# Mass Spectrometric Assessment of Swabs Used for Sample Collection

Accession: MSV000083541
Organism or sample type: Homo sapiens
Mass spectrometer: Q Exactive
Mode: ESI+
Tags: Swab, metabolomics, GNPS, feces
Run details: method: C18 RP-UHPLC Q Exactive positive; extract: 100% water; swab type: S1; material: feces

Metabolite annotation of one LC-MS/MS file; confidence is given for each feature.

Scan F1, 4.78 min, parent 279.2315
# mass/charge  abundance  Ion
67.0547  67  C5H7+
69.0703  13  C5H9+
73.0288  8  C3H5O2+
79.0543  14  C6H7+
81.0702  100  C6H9+
93.0700  20  C7H9+
95.0857  90  C7H11+
107.0858  17  C8H11+
109.1010  33  C8H13+
123.1172  24  C9H15+
131.0860  8  C10H11+
137.1327  16  C10H17+
149.1327  8  C11H17+
279.2324  30  C18H31O2+ precursor
Ion formula C18H31O2+; adduct and structure open.

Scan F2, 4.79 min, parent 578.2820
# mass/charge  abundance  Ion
73.0287  34  C3H5O2+
79.0544  42  C6H7+
81.0337  56  C5H5O+
81.0702  43  C6H9+
83.0494  48  C5H7O+
87.0443  42  C4H7O2+
89.0598  100  C4H9O2+
95.0493  90  C6H7O+
105.0702  32  C8H9+
131.0858  46  C10H11+
133.0861  53
143.0858  92  C11H11+
159.1171  39  C12H15+
201.1275  82  C14H17O+
C26H44NO13+; most likely C26H40O13 as [M+NH4]+. No structure assigned.

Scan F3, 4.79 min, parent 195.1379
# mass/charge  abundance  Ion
57.0704  78  C4H9+
93.0700  36  C7H9+
95.0857  40  C7H11+
107.0857  30  C8H11+ loss of C4H8O2
109.1014  100  C8H13+ loss of C4H6O2
111.0806  45  C7H11O+ loss of C5H8O
125.0962  30  C8H13O+ loss of C4H6O
135.0443  20
135.1170  35  C10H15+ loss of C2H4O2
139.0756  33  C8H11O2+ loss of C4H8
149.1328  61  C11H17+ loss of CH2O2
151.1484  16  C11H19+ loss of CO2
167.1433  48  C11H19O+ loss of CO
195.1384  35  C12H19O2+ precursor
Ion formula C12H19O2+; adduct and structure open.

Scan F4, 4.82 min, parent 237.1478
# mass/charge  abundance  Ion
81.0703  47  C6H9+
91.0543  55  C7H7+
93.0700  82  C7H9+
95.0493  74  C6H7O+
95.0855  49  C7H11+
105.0701  50  C8H9+
107.0857  56  C8H11+
117.0699  55  C9H9+
119.0858  65  C9H11+
121.0652  48  C8H9O+
131.0856  49  C10H11+
133.1014  60
159.1172  53  C12H15+ loss of C2H6O3
177.1277  100  C12H17O+ loss of C2H4O2
C14H21O3+; most likely C14H20O3 as [M+H]+. No structure assigned.

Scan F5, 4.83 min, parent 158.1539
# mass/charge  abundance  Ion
57.0704  49  C4H9+
71.0859  48  C5H11+ loss of C4H9NO
85.1014  2
91.0541  2
97.0077  3
106.9921  3
117.0700  5
117.9597  2
125.0027  8
129.0702  4
131.0857  12
142.0779  2
144.0935  3
158.1542  100  C9H20NO+ precursor
Ion formula C9H20NO+; adduct and structure open.

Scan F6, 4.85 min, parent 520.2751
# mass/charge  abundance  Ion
79.0546  12  C6H7+
89.0598  35  C4H9O2+
91.0543  11  C7H7+
93.0701  11  C7H9+
105.0700  16  C8H9+
117.0699  17  C9H9+
129.0702  13  C10H9+
133.0859  17
143.0858  22  C11H11+
145.1014  100  C11H13+
157.1015  13  C12H13+
171.1387  11  C10H19O2+
185.1328  52  C14H17+
203.1435  54  C14H19O+
C24H42NO11+; most likely C24H38O11 as [M+NH4]+. No structure assigned.

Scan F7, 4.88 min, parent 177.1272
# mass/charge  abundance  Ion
79.0545  15  C6H7+ loss of C6H10O
91.0544  23  C7H7+ loss of C5H10O
93.0700  48  C7H9+ loss of C5H8O
105.0700  22  C8H9+ loss of C4H8O
107.0856  36  C8H11+ loss of C4H6O
117.0700  24  C9H9+ loss of C3H8O
119.0857  39  C9H11+ loss of C3H6O
121.0650  16  C8H9O+ loss of C4H8
131.0857  33  C10H11+ loss of C2H6O
133.1013  16
135.0806  36  C9H11O+ loss of C3H6
135.1170  31  C10H15+ loss of C2H2O
159.1171  35  C12H15+ loss of H2O
177.1276  100  C12H17O+ precursor
Ion formula C12H17O+; adduct and structure open.

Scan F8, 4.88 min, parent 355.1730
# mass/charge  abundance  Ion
67.0546  6  C5H7+
79.0544  10  C6H7+
81.0700  10  C6H9+
89.0598  4  C4H9O2+
93.0700  21  C7H9+
95.0858  8  C7H11+
107.0854  10  C8H11+
125.0211  18  C4H6NaO3+
135.1171  18  C10H15+
153.1274  3  C10H17O+
235.1309  6  C12H20NaO3+
249.1179  8
295.1516  28  C14H24NaO5+ loss of C2H4O2
355.1730  100  C16H28NaO7+ precursor
C16H28NaO7+; most likely C16H28O7 as [M+Na]+. No structure assigned.

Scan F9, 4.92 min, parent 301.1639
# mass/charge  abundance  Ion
55.0548  9  C4H7+
79.0545  68  C6H7+
91.0543  3
93.0700  81  C7H9+
94.0731  3
121.1013  100  C9H13+
122.1047  5
139.1118  4  C9H15O+
C15H25O6+; most likely C15H24O6 as [M+H]+. No structure assigned.

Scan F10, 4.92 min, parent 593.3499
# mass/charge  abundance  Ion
73.0287  17  C3H5O2+
79.0545  28  C6H7+
81.0338  31  C5H5O+
81.0702  19  C6H9+
83.0494  80  C5H7O+
87.0443  22  C4H7O2+
89.0599  59  C4H9O2+
91.0546  15  C7H7+
93.0701  17  C7H9+
95.0858  16  C7H11+
131.0857  17  C10H11+
133.0864  23
217.1591  25  C15H21O+
593.3508  100  C27H54NaO12+ precursor
C27H54NaO12+; most likely C27H54O12 as [M+Na]+. No structure assigned. This ion alone may not settle the call.

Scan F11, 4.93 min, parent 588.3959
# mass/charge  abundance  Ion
67.0546  4  C5H7+
73.0288  6  C3H5O2+
79.0545  7  C6H7+
81.0337  6  C5H5O+
81.0701  5  C6H9+
83.0494  5  C5H7O+
87.0443  6  C4H7O2+
89.0599  31  C4H9O2+
131.0856  4  C10H11+
133.0861  13
157.1227  100  C9H17O2+
171.1385  5  C10H19O2+
243.1596  5  C13H23O4+
244.1625  6
C27H58NO12+; most likely C27H54O12 as [M+NH4]+. No structure assigned.
Chance of each structure for C27H54O12 [M+NH4]+: CCCCCCC(=O)OCCOCCOCCOCCOCCOCCOCCOCCOCCOCCO (0.43); other (0.57)

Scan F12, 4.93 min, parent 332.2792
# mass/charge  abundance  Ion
57.0704  7  C4H9+
73.0287  4  C3H5O2+
74.0603  6  C3H8NO+
81.0703  4
85.1012  3
88.0757  4  C4H10NO+
89.0598  6
91.9320  3
95.0858  4  C7H11+
118.0864  89  C5H12NO2+
146.0814  16  C6H12NO3+
164.0926  24  C6H14NO4+
211.8044  3
332.2802  100  C18H38NO4+ precursor
Ion formula C18H38NO4+; adduct and structure open.

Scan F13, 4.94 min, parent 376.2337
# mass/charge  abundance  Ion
79.0546  9  C6H7+
81.0702  11  C6H9+
93.0700  15  C7H9+
95.0857  11  C7H11+
105.0701  18  C8H9+
119.0856  13  C9H11+
121.1013  73  C9H13+
125.0962  14  C8H13O+
133.1013  26
135.1170  11  C10H15+
161.1328  100  C12H17+
179.1433  29  C12H19O+
239.1646  35  C14H23O3+
299.1856  11  C16H27O5+ loss of C2H7NO2
C18H34NO7+; most likely C18H30O7 as [M+NH4]+. No structure assigned.

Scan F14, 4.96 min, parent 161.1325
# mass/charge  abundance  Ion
55.0548  3  C4H7+
67.0546  3  C5H7+ loss of C7H10
69.0703  4  C5H9+ loss of C7H8
79.0544  2
81.0701  10  C6H9+ loss of C6H8
91.0543  10  C7H7+ loss of C5H10
93.0700  7  C7H9+ loss of C5H8
95.0856  3  C7H11+ loss of C5H6
105.0700  58  C8H9+ loss of C4H8
106.0732  2
119.0857  43  C9H11+ loss of C3H6
133.1013  66
134.1048  4
161.1327  100  C12H17+ precursor
Ion formula C12H17+; adduct and structure open. Possibly formed in the source.

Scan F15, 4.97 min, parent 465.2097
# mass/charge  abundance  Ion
79.0545  12  C6H7+
81.0701  12  C6H9+
89.0599  19  C4H9O2+
91.0541  12  C7H7+
95.0492  9  C6H7O+
105.0700  11  C8H9+
119.0857  12  C9H11+
133.0857  9
145.1011  13  C11H13+
147.1179  13  C11H15+
285.1455  12  C16H22NaO3+
345.1671  27  C18H26NaO5+
405.1894  62  C20H30NaO7+ loss of C2H4O2
465.2097  100  C22H34NaO9+ precursor
C22H34NaO9+; most likely C22H34O9 as [M+Na]+. No structure assigned.

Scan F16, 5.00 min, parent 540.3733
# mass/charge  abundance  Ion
73.0288  5  C3H5O2+
81.0339  5  C5H5O+
81.0702  9  C6H9+
83.0494  5  C5H7O+
87.0442  7  C4H7O2+
89.0599  25  C4H9O2+
93.0701  6  C7H9+
95.0856  11  C7H11+
105.0700  5  C8H9+
107.0858  5  C8H11+
119.0859  5  C9H11+
131.0858  6  C10H11+
133.0861  13
241.1800  100  C14H25O3+
C26H54NO10+; most likely C26H50O10 as [M+NH4]+. No structure assigned.

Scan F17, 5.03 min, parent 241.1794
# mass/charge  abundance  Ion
57.0340  8  C3H5O+
57.0704  4  C4H9+
69.0702  7  C5H9+
71.0495  41  C4H7O+
81.0701  12  C6H9+
83.0859  5  C6H11+
85.0650  5  C5H9O+
93.0702  7  C7H9+
95.0856  18  C7H11+
109.1013  9  C8H13+
121.1013  5  C9H13+
129.0909  5  C7H13O2+
151.1486  5  C11H19+ loss of C3H6O3
241.1800  100  C14H25O3+ precursor
Ion formula C14H25O3+; adduct and structure open.

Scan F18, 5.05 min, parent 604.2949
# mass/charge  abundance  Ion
73.0288  32  C3H5O2+
79.0545  51  C6H7+
81.0337  48  C5H5O+
81.0701  28  C6H9+
83.0493  45  C5H7O+
87.0443  32  C4H7O2+
89.0599  100  C4H9O2+
91.0544  28  C7H7+
95.0492  36  C6H7O+
95.0857  29  C7H11+
105.0701  36  C8H9+
131.0858  35  C10H11+
133.0861  45
227.1431  33  C16H19O+
C28H46NO13+; most likely C28H42O13 as [M+NH4]+. No structure assigned.

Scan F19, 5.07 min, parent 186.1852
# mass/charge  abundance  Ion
57.0704  5  C4H9+
74.0604  3
88.0758  12  C4H10NO+ loss of C7H14
102.0915  4  C5H12NO+ loss of C6H12
144.1385  85  C8H18NO+ loss of C3H6
145.1419  3
186.1855  100  C11H24NO+ precursor
C11H24NO+; most likely C11H23NO as [M+H]+. No structure assigned.
Chance of each structure for C11H23NO [M+H]+: N-propyloctanamide, CCCCCCCC(=O)NCCC (0.23); N-propan-2-yloctanamide, CCCCCCCC(=O)NC(C)C (0.10); other (0.67)

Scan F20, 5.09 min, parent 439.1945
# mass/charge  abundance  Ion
87.0443  10  C4H7O2+
89.0598  28  C4H9O2+
93.0700  16  C7H9+
95.0495  10  C6H7O+
107.0857  14  C8H11+
117.0699  12  C9H9+
119.0859  13  C9H11+
121.1016  11  C9H13+
133.1012  12
159.1173  41  C12H15+
177.1278  22  C12H17O+
319.1528  24  C16H24NaO5+
379.1729  67  C18H28NaO7+ loss of C2H4O2
439.1931  100  C20H32NaO9+ precursor
C20H32NaO9+; most likely C20H32O9 as [M+Na]+. No structure assigned.

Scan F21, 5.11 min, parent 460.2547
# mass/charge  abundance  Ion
81.0703  27  C6H9+
89.0599  98  C4H9O2+
91.0543  26  C7H7+
95.0493  47  C6H7O+
117.0701  31  C9H9+
119.0857  68  C9H11+
133.0863  44
133.1014  32
145.1015  100  C11H13+
159.1169  33  C12H15+
161.1327  28  C12H17+
185.1330  31  C14H17+
203.1434  95  C14H19O+
285.1378  27
C22H38NO9+; most likely C22H34O9 as [M+NH4]+. No structure assigned.

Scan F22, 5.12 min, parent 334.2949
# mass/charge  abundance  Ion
56.0500  2  C3H6N+
57.0704  2  C4H9+
58.0656  4  C3H8N+
74.0603  4  C3H8NO+
86.0602  5  C4H8NO+
88.0758  10  C4H10NO+
104.0706  3  C4H10NO2+
132.1022  3  C6H14NO2+
162.1128  2  C7H16NO3+
166.1075  4  C6H16NO4+
242.2481  33  C15H32NO+ loss of C3H8O3
243.2516  2
286.2742  11  C17H36NO2+ loss of CH4O2
334.2955  100  C18H40NO4+ precursor
Ion formula C18H40NO4+; adduct and structure open.

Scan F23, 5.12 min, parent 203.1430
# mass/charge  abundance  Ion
91.0544  18  C7H7+
93.0701  8  C7H9+
95.0494  12  C6H7O+
105.0701  19  C8H9+ loss of C6H10O
117.0701  37  C9H9+ loss of C5H10O
119.0857  20  C9H11+ loss of C5H8O
131.0857  10  C10H11+ loss of C4H8O
133.1015  9
143.0858  18  C11H11+ loss of C3H8O
145.1014  100  C11H13+ loss of C3H6O
157.1016  8  C12H13+ loss of C2H6O
161.1328  12  C12H17+ loss of C2H2O
185.1328  12  C14H17+ loss of H2O
203.1435  36  C14H19O+ precursor
Ion formula C14H19O+; adduct and structure open.

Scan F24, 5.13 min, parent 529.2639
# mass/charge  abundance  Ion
79.0545  29  C6H7+
89.0599  53  C4H9O2+
93.0701  26  C7H9+
95.0493  57  C6H7O+
105.0699  29  C8H9+
117.0702  26  C9H9+
129.0702  34  C10H9+
131.0857  33  C10H11+
133.0863  29
143.0862  29  C11H11+
169.1012  28  C13H13+
171.1171  100  C13H15+
211.1486  34  C16H19+
229.1591  53  C16H21O+
C26H41O11+; most likely C26H40O11 as [M+H]+. No structure assigned.

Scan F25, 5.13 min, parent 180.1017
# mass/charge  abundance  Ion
93.0700  1  C7H9+ loss of C3H5NO2
95.0856  1  C7H11+ loss of C3H3NO2
107.0732  1
110.0966  3  C7H12N+ loss of C3H2O2
120.0809  15  C8H10N+ loss of C2H4O2
121.0889  9  C8H11N+•
126.0436  1
134.0965  2  C9H12N+ loss of CH2O2
135.1048  1
136.1123  4  C9H14N+ loss of CO2
138.0915  17  C8H12NO+ loss of C2H2O
139.0950  1
162.0916  7  C10H12NO+ loss of H2O
180.1021  100  C10H14NO2+ precursor
Ion formula C10H14NO2+; adduct and structure open.

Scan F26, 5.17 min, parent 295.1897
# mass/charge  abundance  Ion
57.0704  100  C4H9+
119.0857  4  C9H11+
133.1013  7
137.0599  20  C8H9O2+
151.1123  3
161.0964  7  C11H13O+
175.1121  6  C12H15O+
179.1069  12  C11H15O2+
193.1227  7  C12H17O2+
203.1071  6
221.1177  28  C13H17O3+ loss of C4H10O
239.1281  27  C13H19O4+ loss of C4H8
277.1799  32  C17H25O3+ loss of H2O
295.1905  49  C17H27O4+ precursor
Ion formula C17H27O4+; adduct and structure open.

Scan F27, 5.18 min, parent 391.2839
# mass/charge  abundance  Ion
95.0856  30  C7H11+
107.0856  32  C8H11+
145.0496  71  C6H9O4+
147.1172  28  C11H15+
149.0239  31  C8H5O3+
161.1324  36  C12H17+
171.1380  65  C10H19O2+
213.1650  26  C16H21+
215.1801  24  C16H23+
309.2580  53  C23H33+ loss of CH6O4
327.2695  45  C23H35O+ loss of CH2O2 + H2O
337.2538  45  C24H33O+ loss of 3 H2O
355.2636  100  C24H35O2+ loss of 2 H2O
373.2744  41  C24H37O3+ loss of H2O
C24H39O4+; most likely C24H38O4 as [M+H]+. No structure assigned.

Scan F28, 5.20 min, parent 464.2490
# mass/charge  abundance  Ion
67.0546  5  C5H7+
69.0703  4
81.0701  5  C6H9+
91.0544  22  C7H7+
93.0700  3
105.0700  27  C8H9+
119.0857  26  C9H11+
147.1170  100  C11H15+
148.1203  5
C21H38NO10+; most likely C21H34O10 as [M+NH4]+. No structure assigned. Likely class: Carboxylic acids and derivatives.

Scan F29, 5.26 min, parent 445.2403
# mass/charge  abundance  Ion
261.1308  3  C10H22NaO6+
275.1103  4  C10H20NaO7+
301.1257  1
319.1366  36  C12H24NaO8+
320.1402  2
387.2358  12  C18H36NaO7+ loss of C2H2O2
445.2415  100  C20H38NaO9+ precursor
C20H38NaO9+; most likely C20H38O9 as [M+Na]+. No structure assigned.
Chance of each structure for C20H38O9 [M+Na]+: CCCCCCCC(=O)OCCOCCOCCOCCOCCOCC(=O)O (0.45); CCCCC(CC)C(=O)OCCOCCOCCOCCOCCOCC(=O)O (0.26); other (0.29)

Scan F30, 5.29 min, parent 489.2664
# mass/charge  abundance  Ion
287.1463  1
305.1571  2  C12H26NaO7+
319.1367  3  C12H24NaO8+
345.1518  1  C14H26NaO8+
363.1631  14  C14H28NaO9+
364.1664  1
431.2623  15  C20H40NaO8+ loss of C2H2O2
432.2651  2
489.2678  100  C22H42NaO10+ precursor
C22H42NaO10+; most likely C22H42O10 as [M+Na]+. No structure assigned.
Chance of each structure for C22H42O10 [M+Na]+: CCCCCCCC(=O)OCCOCCOCCOCCOCCOCCOCC(=O)O (0.43); CCCCC(CC)C(=O)OCCOCCOCCOCCOCCOCCOCC(=O)O (0.28); other (0.29)

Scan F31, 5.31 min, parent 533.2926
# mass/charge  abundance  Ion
275.1089  1
305.1570  1
331.1723  1  C14H28NaO7+
349.1853  2  C16H29O8+
363.1635  3  C14H28NaO9+
389.1781  1  C16H30NaO9+
407.1895  7  C16H32NaO10+
475.2884  17  C22H44NaO9+ loss of C2H2O2
476.2919  2
533.2941  100  C24H46NaO11+ precursor
C24H46NaO11+; most likely C24H46O11 as [M+Na]+. No structure assigned.
Chance of each structure for C24H46O11 [M+Na]+: CCCCCCCC(=O)OCCOCCOCCOCCOCCOCCOCCOCC(=O)O (0.42); CCCCC(CC)C(=O)OCCOCCOCCOCCOCCOCCOCCOCC(=O)O (0.28); other (0.30)

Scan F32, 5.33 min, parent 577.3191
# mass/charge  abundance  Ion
89.0598  2  C4H9O2+
133.0859  1
171.1382  1
231.0841  1  C8H16NaO6+
261.1317  1
275.1089  2
319.1378  2  C12H24NaO8+
393.2099  1
407.1894  1  C16H32NaO10+
433.2072  1
451.2150  4  C18H36NaO11+
519.3143  16  C24H48NaO10+ loss of C2H2O2
520.3146  2
577.3207  100  C26H50NaO12+ precursor
C26H50NaO12+; most likely C26H50O12 as [M+Na]+. No structure assigned.
Chance of each structure for C26H50O12 [M+Na]+: CCCCCCCC(=O)OCCOCCOCCOCCOCCOCCOCCOCCOCC(=O)O (0.34); CCCCC(CC)C(=O)OCCOCCOCCOCCOCCOCCOCCOCCOCC(=O)O (0.28); other (0.38)

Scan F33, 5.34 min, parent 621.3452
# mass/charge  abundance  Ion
79.0546  2  C6H7+
87.0442  2  C4H7O2+
89.0600  4  C4H9O2+
95.0491  1  C6H7O+
133.0865  3
171.1385  2  C10H19O2+
275.1106  4  C10H20NaO7+
319.1370  2  C12H24NaO8+
363.1636  2  C14H28NaO9+
477.2313  1  C20H38NaO11+
495.2430  1
563.3408  13  C26H52NaO11+ loss of C2H2O2
564.3442  1
621.3470  100  C28H54NaO13+ precursor
C28H54NaO13+; most likely C28H54O13 as [M+Na]+. No structure assigned.
Chance of each structure for C28H54O13 [M+Na]+: CCCCCCCC(=O)OCCOCCOCCOCCOCCOCCOCCOCCOCCOCC(=O)O (0.28); CCCCC(CC)C(=O)OCCOCCOCCOCCOCCOCCOCCOCCOCCOCC(=O)O (0.18); other (0.54)
